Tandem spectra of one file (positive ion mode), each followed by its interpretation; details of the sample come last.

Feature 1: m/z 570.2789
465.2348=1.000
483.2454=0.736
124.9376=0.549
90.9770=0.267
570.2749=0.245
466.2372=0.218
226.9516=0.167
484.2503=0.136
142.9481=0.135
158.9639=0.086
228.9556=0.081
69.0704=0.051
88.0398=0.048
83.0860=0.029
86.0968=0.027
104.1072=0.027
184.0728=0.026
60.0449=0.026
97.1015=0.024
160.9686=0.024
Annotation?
Not annotated. RT = 5.6 min

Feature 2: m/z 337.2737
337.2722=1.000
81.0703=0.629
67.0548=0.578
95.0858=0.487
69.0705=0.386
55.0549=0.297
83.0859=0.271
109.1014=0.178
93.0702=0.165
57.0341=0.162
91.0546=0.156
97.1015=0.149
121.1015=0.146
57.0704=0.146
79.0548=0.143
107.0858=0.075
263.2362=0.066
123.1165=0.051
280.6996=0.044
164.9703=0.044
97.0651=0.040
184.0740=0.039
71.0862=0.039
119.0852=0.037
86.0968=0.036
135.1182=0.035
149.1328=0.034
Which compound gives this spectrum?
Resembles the [M+H-H2O]+ spectrum of MG 18:1 (m/z 339.2894); the precursor differs by -H2. Ion formula C21H37O3+. The scaffold is a hypothesis. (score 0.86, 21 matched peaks). RT = 4.7 min.
Assigned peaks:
- 337.2722 precursor
- 149.1328 C11H17+
- 123.1165 C9H15+
- 121.1015 C9H13+
- 119.0852 C9H11+
- 109.1014 C8H13+
- 107.0858 C8H11+
- 97.1015 C7H13+
- 97.0651 C6H9O+
- 95.0858 C7H11+
- 93.0702 C7H9+
- 91.0546 C7H7+
- 83.0859 C6H11+
- 81.0703 C6H9+
- 79.0548 C6H7+
- 71.0862 C5H11+
- 69.0705 C5H9+
- 67.0548 C5H7+
- 57.0704 C4H9+
- 57.0341 C3H5O+
- 55.0549 C4H7+

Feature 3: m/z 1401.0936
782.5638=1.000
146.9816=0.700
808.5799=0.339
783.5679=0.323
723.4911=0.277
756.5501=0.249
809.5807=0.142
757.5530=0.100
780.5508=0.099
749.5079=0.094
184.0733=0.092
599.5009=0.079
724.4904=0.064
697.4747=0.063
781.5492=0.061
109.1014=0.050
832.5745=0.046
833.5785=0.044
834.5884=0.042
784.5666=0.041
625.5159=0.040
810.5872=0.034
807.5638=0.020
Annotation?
Unassigned. RT = 4.8 min

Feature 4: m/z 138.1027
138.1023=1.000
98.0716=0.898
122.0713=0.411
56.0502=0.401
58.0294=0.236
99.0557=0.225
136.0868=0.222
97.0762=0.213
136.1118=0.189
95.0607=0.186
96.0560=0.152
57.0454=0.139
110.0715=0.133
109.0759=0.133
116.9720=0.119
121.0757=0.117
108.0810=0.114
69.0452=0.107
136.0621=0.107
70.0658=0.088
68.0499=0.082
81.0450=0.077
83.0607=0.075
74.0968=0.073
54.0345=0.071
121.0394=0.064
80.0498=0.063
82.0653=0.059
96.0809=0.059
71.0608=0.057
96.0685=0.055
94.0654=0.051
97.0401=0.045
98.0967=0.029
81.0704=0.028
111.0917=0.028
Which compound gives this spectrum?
Ion formula C7H12N3+; adduct and structure open. Confidence 0.99. RT = 4.9 min.
Assigned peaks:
- 138.1023 precursor
- 122.0713 C6H8N3+
- 121.0757 C7H9N2+
- 110.0715 C5H8N3+
- 109.0759 C6H9N2+
- 98.0716 C4H8N3+
- 97.0762 C5H9N2+
- 96.0809 C6H10N+
- 96.0560 C4H6N3+
- 95.0607 C5H7N2+
- 94.0654 C6H8N+
- 83.0607 C4H7N2+
- 82.0653 C5H8N+
- 81.0450 C4H5N2+
- 80.0498 C5H6N+
- 71.0608 C3H7N2+
- 70.0658 C4H8N+
- 69.0452 C3H5N2+
- 68.0499 C4H6N+
- 57.0454 C2H5N2+
- 56.0502 C3H6N+
- 54.0345 C3H4N+

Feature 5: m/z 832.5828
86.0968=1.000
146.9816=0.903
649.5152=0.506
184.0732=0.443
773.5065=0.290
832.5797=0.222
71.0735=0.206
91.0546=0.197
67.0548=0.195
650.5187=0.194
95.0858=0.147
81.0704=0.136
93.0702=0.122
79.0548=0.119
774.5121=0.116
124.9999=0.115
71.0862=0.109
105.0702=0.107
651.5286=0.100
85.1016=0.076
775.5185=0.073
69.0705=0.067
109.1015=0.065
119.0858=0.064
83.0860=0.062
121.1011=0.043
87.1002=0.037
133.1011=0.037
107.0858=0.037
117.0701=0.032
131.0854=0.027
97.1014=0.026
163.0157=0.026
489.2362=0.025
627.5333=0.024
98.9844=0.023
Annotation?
Tentative composition C46H84NNaO8P+. Confidence 0.57. RT = 4.9 min.
Assigned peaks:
- 832.5797 precursor
- 146.9816 C2H5NaO4P+
- 121.1011 C9H13+
- 119.0858 C9H11+
- 109.1015 C8H13+
- 105.0702 C8H9+
- 95.0858 C7H11+
- 93.0702 C7H9+
- 91.0546 C7H7+
- 86.0968 C5H12N+
- 85.1016 C6H13+
- 83.0860 C6H11+
- 81.0704 C6H9+
- 79.0548 C6H7+
- 71.0862 C5H11+
- 69.0705 C5H9+
- 67.0548 C5H7+

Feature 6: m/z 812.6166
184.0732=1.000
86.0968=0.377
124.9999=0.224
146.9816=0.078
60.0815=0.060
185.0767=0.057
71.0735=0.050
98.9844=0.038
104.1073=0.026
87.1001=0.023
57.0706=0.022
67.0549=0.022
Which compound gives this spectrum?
[M+H]+ of PC 38:3, C46H86NO8P. Confidence 0.97. RT = 5.6 min.
Assigned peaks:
- 184.0732 C5H15NO4P+
- 124.9999 C2H6O4P+
- 86.0968 C5H12N+
- 60.0815 C3H10N+

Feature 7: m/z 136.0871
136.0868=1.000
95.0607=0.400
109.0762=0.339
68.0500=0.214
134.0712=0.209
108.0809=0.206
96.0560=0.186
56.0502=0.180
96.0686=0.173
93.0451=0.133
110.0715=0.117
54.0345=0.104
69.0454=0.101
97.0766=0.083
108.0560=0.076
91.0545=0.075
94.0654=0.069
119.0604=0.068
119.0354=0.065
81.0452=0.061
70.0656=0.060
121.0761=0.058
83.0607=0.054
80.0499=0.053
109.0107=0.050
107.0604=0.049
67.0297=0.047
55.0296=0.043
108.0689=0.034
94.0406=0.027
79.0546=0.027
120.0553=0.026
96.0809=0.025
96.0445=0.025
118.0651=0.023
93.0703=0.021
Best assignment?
Ion formula C7H10N3+; adduct and structure open. Confidence 0.98. RT = 5.0 min.
Assigned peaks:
- 136.0868 precursor
- 120.0553 C6H6N3+
- 119.0604 C7H7N2+
- 110.0715 C5H8N3+
- 109.0762 C6H9N2+
- 108.0560 C5H6N3+
- 107.0604 C6H7N2+
- 97.0766 C5H9N2+
- 96.0809 C6H10N+
- 96.0560 C4H6N3+
- 95.0607 C5H7N2+
- 94.0654 C6H8N+
- 94.0406 C4H4N3+
- 93.0451 C5H5N2+
- 83.0607 C4H7N2+
- 81.0452 C4H5N2+
- 80.0499 C5H6N+
- 79.0546 C6H7+
- 70.0656 C4H8N+
- 69.0454 C3H5N2+
- 68.0500 C4H6N+
- 67.0297 C3H3N2+
- 56.0502 C3H6N+
- 55.0296 C2H3N2+
- 54.0345 C3H4N+

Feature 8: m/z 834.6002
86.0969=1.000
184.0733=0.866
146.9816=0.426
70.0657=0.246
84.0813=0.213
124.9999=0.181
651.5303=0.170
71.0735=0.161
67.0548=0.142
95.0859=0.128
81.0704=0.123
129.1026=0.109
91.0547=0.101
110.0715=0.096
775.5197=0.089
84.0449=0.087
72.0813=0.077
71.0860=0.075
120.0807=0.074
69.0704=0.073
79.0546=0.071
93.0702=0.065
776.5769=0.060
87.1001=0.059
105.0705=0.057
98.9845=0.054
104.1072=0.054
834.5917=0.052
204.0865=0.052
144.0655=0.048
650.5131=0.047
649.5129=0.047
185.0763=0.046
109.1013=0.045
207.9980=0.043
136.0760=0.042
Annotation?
Ion C48H85NO8P+, likely [M+H]+ of C48H84NO8P; structure open. Likely class: Glycerophospholipids. Confidence 0.92. RT = 5.8 min.
Assigned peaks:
- 204.0865 C8H14NO5+
- 184.0733 C5H15NO4P+
- 144.0655 C6H10NO3+
- 136.0760 C8H10NO+
- 124.9999 C2H6O4P+
- 120.0807 C8H10N+
- 109.1013 C8H13+
- 105.0705 C8H9+
- 104.1072 C5H14NO+
- 98.9845 H4O4P+
- 95.0859 C7H11+
- 93.0702 C7H9+
- 91.0547 C7H7+
- 86.0969 C5H12N+
- 84.0813 C5H10N+
- 84.0449 C4H6NO+
- 81.0704 C6H9+
- 79.0546 C6H7+
- 72.0813 C4H10N+
- 71.0860 C5H11+
- 70.0657 C4H8N+
- 69.0704 C5H9+
- 67.0548 C5H7+

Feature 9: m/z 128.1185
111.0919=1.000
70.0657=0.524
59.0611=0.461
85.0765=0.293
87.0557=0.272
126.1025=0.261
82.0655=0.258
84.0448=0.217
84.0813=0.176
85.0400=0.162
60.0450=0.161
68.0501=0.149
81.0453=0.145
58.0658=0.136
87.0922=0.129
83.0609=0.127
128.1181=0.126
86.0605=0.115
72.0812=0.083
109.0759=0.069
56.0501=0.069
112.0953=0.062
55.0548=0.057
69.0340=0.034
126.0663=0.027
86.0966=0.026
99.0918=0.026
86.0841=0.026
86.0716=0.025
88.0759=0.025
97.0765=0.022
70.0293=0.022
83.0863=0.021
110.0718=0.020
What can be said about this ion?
Ion formula C6H14N3+; adduct and structure open. Confidence 1.00. RT = 5.0 min.
Assigned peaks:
- 128.1181 precursor
- 111.0919 C6H11N2+
- 87.0922 C4H11N2+
- 85.0765 C4H9N2+
- 84.0813 C5H10N+
- 83.0609 C4H7N2+
- 82.0655 C5H8N+
- 72.0812 C4H10N+
- 70.0657 C4H8N+
- 68.0501 C4H6N+
- 59.0611 C2H7N2+
- 58.0658 C3H8N+
- 56.0501 C3H6N+
- 55.0548 C4H7+

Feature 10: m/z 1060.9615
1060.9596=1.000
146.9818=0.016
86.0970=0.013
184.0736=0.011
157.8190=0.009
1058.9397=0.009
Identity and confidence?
Unknown. RT = 5.3 min

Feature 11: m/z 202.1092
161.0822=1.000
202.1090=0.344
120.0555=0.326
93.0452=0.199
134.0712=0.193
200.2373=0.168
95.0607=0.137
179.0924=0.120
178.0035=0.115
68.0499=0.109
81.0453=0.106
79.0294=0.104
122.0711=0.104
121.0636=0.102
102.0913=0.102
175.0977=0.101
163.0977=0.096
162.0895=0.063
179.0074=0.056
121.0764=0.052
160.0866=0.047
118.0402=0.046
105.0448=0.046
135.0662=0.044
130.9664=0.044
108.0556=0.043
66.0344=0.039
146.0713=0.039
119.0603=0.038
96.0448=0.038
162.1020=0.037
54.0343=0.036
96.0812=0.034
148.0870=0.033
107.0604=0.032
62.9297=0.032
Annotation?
Ion formula C10H12N5+; adduct and structure open. Confidence 0.99. RT = 5.3 min.
Assigned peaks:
- 202.1090 precursor
- 175.0977 C9H11N4+
- 163.0977 C8H11N4+
- 161.0822 C8H9N4+
- 160.0866 C9H10N3+
- 135.0662 C6H7N4+
- 134.0712 C7H8N3+
- 122.0711 C6H8N3+
- 121.0764 C7H9N2+
- 121.0636 C6H7N3+•
- 120.0555 C6H6N3+
- 118.0402 C6H4N3+
- 108.0556 C5H6N3+
- 105.0448 C6H5N2+
- 95.0607 C5H7N2+
- 93.0452 C5H5N2+
- 81.0453 C4H5N2+
- 79.0294 C4H3N2+
- 68.0499 C4H6N+

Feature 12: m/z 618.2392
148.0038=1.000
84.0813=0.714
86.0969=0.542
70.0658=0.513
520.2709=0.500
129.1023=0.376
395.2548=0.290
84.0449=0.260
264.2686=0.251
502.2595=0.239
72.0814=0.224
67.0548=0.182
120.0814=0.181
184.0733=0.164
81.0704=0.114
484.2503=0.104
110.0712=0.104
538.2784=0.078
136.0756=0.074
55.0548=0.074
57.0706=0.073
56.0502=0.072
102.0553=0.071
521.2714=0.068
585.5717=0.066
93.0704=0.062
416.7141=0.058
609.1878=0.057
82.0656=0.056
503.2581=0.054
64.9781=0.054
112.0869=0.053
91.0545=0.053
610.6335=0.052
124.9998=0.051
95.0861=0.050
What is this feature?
Ion C26H45NNaO10S2+, likely [M+Na]+ of C26H45NO10S2; structure open. Likely class: Steroids and steroid derivatives. Confidence 0.96. RT = 5.9 min.
Assigned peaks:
- 520.2709 C26H43NNaO6S+
- 484.2503 C25H40O7S+•
- 264.2686 C18H34N+
- 184.0733 C10H11NNaO+
- 136.0756 C8H10NO+
- 120.0814 C8H10N+
- 102.0553 C4H8NO2+
- 95.0861 C7H11+
- 93.0704 C7H9+
- 91.0545 C7H7+
- 86.0969 C5H12N+
- 84.0813 C5H10N+
- 84.0449 C4H6NO+
- 82.0656 C5H8N+
- 81.0704 C6H9+
- 72.0814 C4H10N+
- 70.0658 C4H8N+
- 67.0548 C5H7+
- 57.0706 C4H9+
- 56.0502 C3H6N+
- 55.0548 C4H7+
Chance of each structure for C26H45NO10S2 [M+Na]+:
- 3-Sulfocholyltaurine, CC(CCC(=O)NCCS(=O)(=O)O)C1CCC2C3C(O)CC4CC(OS(=O)(=O)O)CCC4(C)C3CC(O)C12C 8%
- CC(CCC(=O)NCCS(=O)(=O)O)C1CCC2C3C(OS(=O)(=O)O)C(O)C4CC(O)CCC4(C)C3CCC12C 3%
- none of these 89%

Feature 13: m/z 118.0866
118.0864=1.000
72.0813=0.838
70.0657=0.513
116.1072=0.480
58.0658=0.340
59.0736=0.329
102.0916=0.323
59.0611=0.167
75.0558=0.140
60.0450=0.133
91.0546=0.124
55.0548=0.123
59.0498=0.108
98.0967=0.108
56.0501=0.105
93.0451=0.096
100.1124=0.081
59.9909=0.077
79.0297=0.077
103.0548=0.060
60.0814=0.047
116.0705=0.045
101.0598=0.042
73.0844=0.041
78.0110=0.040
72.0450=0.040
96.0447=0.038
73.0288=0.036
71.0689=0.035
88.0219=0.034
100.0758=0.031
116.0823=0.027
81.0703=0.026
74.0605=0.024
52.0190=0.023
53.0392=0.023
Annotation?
Ion formula C5H12NO2+; adduct and structure open. Confidence 1.00. RT = 5.3 min.
Assigned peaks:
- 118.0864 precursor
- 101.0598 C5H9O2+
- 73.0288 C3H5O2+
- 72.0813 C4H10N+
- 72.0450 C3H6NO+
- 70.0657 C4H8N+
- 60.0814 C3H10N+
- 60.0450 C2H6NO+
- 59.0498 C3H7O+
- 58.0658 C3H8N+
- 56.0501 C3H6N+
- 55.0548 C4H7+

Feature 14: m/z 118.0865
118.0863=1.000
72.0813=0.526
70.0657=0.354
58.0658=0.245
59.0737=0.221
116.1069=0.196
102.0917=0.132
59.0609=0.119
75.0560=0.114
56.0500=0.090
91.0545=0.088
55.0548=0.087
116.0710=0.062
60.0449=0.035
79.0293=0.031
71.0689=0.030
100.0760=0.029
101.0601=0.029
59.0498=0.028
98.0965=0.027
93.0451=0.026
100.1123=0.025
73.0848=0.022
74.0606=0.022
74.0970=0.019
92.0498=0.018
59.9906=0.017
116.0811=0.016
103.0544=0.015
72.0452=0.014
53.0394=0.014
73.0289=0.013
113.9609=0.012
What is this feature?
Ion formula C5H12NO2+; adduct and structure open. Confidence 1.00. RT = 4.7 min.
Assigned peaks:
- 101.0601 C5H9O2+
- 100.0760 C5H10NO+
- 74.0606 C3H8NO+
- 72.0813 C4H10N+
- 70.0657 C4H8N+
- 60.0449 C2H6NO+
- 59.0498 C3H7O+
- 58.0658 C3H8N+
- 56.0500 C3H6N+
- 55.0548 C4H7+

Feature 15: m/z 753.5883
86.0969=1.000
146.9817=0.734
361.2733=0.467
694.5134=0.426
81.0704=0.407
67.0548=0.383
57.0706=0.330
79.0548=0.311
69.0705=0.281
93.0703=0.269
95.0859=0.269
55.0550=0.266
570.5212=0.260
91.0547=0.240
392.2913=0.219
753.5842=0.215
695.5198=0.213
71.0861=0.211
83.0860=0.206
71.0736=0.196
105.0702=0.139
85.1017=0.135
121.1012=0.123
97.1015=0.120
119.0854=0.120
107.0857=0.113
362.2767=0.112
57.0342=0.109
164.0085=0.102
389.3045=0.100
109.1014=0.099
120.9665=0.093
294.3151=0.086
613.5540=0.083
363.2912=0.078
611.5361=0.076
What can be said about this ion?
Ion formula C41H83N2NaO6P+; adduct and structure open. Likely class: Sphingolipids. Confidence 0.99. RT = 5.6 min.
Assigned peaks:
- 753.5842 precursor
- 694.5134 C38H74NNaO6P+
- 570.5212 C36H69NNaO2+
- 294.3151 C20H40N+
- 164.0085 C2H8NNaO4P+
- 146.9817 C2H5NaO4P+
- 121.1012 C9H13+
- 119.0854 C9H11+
- 109.1014 C8H13+
- 107.0857 C8H11+
- 105.0702 C8H9+
- 97.1015 C7H13+
- 95.0859 C7H11+
- 93.0703 C7H9+
- 91.0547 C7H7+
- 86.0969 C5H12N+
- 85.1017 C6H13+
- 83.0860 C6H11+
- 81.0704 C6H9+
- 79.0548 C6H7+
- 71.0861 C5H11+
- 69.0705 C5H9+
- 67.0548 C5H7+
- 57.0706 C4H9+
- 57.0342 C3H5O+
- 55.0550 C4H7+

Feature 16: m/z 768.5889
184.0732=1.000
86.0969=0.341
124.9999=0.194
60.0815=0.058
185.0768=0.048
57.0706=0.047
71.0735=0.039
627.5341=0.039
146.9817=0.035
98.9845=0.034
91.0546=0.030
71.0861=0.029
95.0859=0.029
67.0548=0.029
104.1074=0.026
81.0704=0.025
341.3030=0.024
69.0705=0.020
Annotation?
Ion formula C44H83NO7P+; adduct and structure open. Likely class: Glycerophospholipids. Confidence 0.96. RT = 4.6 min.
Assigned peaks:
- 184.0732 C5H15NO4P+
- 124.9999 C2H6O4P+
- 86.0969 C5H12N+
- 60.0815 C3H10N+
- 57.0706 C4H9+

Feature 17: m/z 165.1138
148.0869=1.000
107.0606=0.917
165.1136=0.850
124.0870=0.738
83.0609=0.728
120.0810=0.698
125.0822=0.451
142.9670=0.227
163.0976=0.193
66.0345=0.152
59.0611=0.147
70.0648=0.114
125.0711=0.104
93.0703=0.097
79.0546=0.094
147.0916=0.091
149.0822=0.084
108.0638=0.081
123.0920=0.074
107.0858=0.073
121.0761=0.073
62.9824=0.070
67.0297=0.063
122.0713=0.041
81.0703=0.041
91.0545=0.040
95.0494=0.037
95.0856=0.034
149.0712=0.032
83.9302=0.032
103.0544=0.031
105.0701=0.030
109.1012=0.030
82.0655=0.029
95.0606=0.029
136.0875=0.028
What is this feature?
Ion formula C8H13N4+; adduct and structure open. Confidence 1.00. RT = 5.6 min.
Assigned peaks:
- 165.1136 precursor
- 149.0822 C7H9N4+
- 148.0869 C8H10N3+
- 125.0822 C5H9N4+
- 124.0870 C6H10N3+
- 123.0920 C7H11N2+
- 122.0713 C6H8N3+
- 121.0761 C7H9N2+
- 107.0606 C6H7N2+
- 83.0609 C4H7N2+
- 81.0703 C6H9+
- 79.0546 C6H7+
- 70.0648 C4H8N+
- 67.0297 C3H3N2+
- 66.0345 C4H4N+
- 59.0611 C2H7N2+

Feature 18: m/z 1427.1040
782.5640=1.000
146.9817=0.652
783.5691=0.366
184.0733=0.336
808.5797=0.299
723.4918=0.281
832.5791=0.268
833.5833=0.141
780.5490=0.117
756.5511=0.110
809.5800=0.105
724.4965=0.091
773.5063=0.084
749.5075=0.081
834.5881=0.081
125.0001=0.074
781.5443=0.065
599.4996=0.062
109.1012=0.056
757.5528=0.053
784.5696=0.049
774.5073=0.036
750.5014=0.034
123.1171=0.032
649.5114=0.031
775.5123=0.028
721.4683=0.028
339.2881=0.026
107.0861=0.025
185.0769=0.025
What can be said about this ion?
Not annotated. RT = 4.8 min

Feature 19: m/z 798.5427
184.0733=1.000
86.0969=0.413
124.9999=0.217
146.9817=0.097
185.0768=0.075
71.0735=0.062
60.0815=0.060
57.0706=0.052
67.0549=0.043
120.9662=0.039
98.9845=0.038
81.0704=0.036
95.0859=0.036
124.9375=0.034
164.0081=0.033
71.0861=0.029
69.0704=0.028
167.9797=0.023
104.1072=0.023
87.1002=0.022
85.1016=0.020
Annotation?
Ion formula C45H78NNaO7P+; adduct and structure open. Likely class: Glycerophospholipids. Another ion of the same compound would help confirm this. Confidence 0.92. RT = 5.5 min.
Assigned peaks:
- 146.9817 C2H5NaO4P+
- 86.0969 C5H12N+
- 67.0549 C5H7+
- 60.0815 C3H10N+
- 57.0706 C4H9+

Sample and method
Acquired on: Q Exactive Plus
Preparation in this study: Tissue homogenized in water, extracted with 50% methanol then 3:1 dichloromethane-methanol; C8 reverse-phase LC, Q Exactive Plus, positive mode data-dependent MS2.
This injection: method: C8 reverse phase, positive mode ddMS2, Q Exactive Plus; run type: pooled QC
Data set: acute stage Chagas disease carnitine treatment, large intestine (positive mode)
